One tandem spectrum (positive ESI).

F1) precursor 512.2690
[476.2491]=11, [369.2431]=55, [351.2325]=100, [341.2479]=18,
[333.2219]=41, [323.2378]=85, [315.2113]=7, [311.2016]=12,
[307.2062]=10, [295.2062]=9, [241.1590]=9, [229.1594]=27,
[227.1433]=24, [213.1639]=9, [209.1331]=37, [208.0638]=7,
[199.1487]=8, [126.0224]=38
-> Tentative composition C26H42NO7S+. Class: Steroids and steroid derivatives. Confidence 0.66. RT 18.0 min.
Fragment ions: m/z 126.0224 C2H8NO3S+ | m/z 199.1487 C15H19+ | m/z 208.0638 C7H14NO4S+ | m/z 209.1331 C16H17+ | m/z 213.1639 C16H21+ | m/z 227.1433 C16H19O+ | m/z 229.1594 C16H21O+ | m/z 241.1590 C17H21O+ | m/z 295.2062 C21H27O+ | m/z 311.2016 C21H27O2+ | m/z 315.2113 C24H27+ | m/z 323.2378 C23H31O+ | m/z 333.2219 C24H29O+ | m/z 341.2479 C23H33O2+ | m/z 351.2325 C24H31O2+ | m/z 369.2431 C24H33O3+ | m/z 476.2491 C26H38NO5S+

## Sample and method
Organism: Mus musculus
Mass spectrometer: Q-Exactive
Preparation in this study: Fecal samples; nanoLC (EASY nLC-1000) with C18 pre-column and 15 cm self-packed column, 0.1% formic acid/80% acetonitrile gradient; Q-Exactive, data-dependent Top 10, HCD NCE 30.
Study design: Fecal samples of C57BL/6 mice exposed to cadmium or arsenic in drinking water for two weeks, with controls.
Material: feces
Time: 2 weeks exposure
Strain: C57BL/6
Medium: drinking water
Method: nanoLC Q-Exactive positive DDA
Dataset: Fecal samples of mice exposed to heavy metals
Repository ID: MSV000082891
